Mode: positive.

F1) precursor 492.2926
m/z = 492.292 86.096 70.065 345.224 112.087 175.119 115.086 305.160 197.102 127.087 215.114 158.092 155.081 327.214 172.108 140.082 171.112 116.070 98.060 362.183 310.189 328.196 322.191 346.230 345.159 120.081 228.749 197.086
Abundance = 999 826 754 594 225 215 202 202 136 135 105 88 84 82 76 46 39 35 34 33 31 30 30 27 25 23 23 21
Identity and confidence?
C23H38N7O5+; most likely C23H37N7O5 as [M+H]+. No structure assigned. Likely class: Polypeptides. Observed at 2.2 min.
Structure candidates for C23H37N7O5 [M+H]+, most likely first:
CCC(C)C(N)C(=O)NCC(=O)NC(CCCNC(=N)N)C(=O)NC(Cc1ccccc1)C(=O)O (in silico) 0.17
not listed 0.83
Annotated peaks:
70.065 = C4H8N+
86.096 = C5H12N+
98.060 = C5H8NO+
112.087 = C5H10N3+
115.086 = C5H11N2O+
116.070 = C5H10NO2+
127.087 = C6H11N2O+
140.082 = C6H10N3O+
155.081 = C7H11N2O2+
158.092 = C6H12N3O2+
171.112 = C8H15N2O2+
172.108 = C7H14N3O2+
175.119 = C6H15N4O2+
215.114 = C8H15N4O3+
305.160 = C15H21N4O3+
327.214 = C14H27N6O3+
345.224 = C14H29N6O4+
362.183 = C17H24N5O4+
492.292 = C23H38N7O5+ precursor

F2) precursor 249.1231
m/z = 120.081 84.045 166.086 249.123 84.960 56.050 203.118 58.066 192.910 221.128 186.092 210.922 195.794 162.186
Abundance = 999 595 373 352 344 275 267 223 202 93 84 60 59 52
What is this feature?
Composition C13H17N2O3+; not identified further. Likely class: Carboxylic acids and derivatives. Observed at 1.0 min.
Structure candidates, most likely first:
H-Thr-Phe-OH, CC(O)C(N)C(=O)NC(Cc1ccccc1)C(=O)O as [M+H-H2O]+ 0.30
CC=C(N)C(=O)NC(Cc1ccccc1)C(=O)O as [M+H]+ (in silico) 0.05
NC1(C(=O)NC(Cc2ccccc2)C(=O)O)CC1 as [M+H]+ 0.03
not listed 0.62
Annotated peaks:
56.050 = C3H6N+
58.066 = C3H8N+
84.045 = C4H6NO+
120.081 = C8H10N+
166.086 = C9H12NO2+
186.092 = C12H12NO+
203.118 = C12H15N2O+
221.128 = C12H17N2O2+
249.123 = C13H17N2O3+ precursor

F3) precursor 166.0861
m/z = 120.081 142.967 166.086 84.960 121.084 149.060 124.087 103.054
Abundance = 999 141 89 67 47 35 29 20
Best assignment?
Composition C9H12NO2+; not identified further. Likely class: Carboxylic acids and derivatives. Observed at 1.0 min.
Annotated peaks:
120.081 = C8H10N+
166.086 = C9H12NO2+ precursor

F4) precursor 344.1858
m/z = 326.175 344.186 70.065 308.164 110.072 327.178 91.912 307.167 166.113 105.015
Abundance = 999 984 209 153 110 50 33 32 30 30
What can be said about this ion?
Composition C20H26NO4+; not identified further. Observed at 2.1 min.
Annotated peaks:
70.065 = C4H8N+
308.164 = C20H22NO2+
326.175 = C20H24NO3+
344.186 = C20H26NO4+ precursor

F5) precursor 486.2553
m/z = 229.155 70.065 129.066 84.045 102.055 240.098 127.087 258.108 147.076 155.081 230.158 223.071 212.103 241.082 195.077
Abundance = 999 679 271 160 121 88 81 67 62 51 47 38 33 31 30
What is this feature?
Composition C21H36N5O8+; not identified further. Observed at 1.6 min.
Annotated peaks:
70.065 = C4H8N+
84.045 = C4H6NO+
102.055 = C4H8NO2+
127.087 = C6H11N2O+
129.066 = C5H9N2O2+
147.076 = C5H11N2O3+
155.081 = C7H11N2O2+
229.155 = C11H21N2O3+
240.098 = C10H14N3O4+
258.108 = C10H16N3O5+

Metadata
Species: Homo sapiens
Instrument: Q Exactive
Study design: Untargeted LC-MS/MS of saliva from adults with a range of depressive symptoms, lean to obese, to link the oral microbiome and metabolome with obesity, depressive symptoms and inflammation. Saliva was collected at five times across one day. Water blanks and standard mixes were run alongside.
Extract: 80% methanol
Material: saliva
Time: waking
Data set: SEED - Saliva Dataset
Accession: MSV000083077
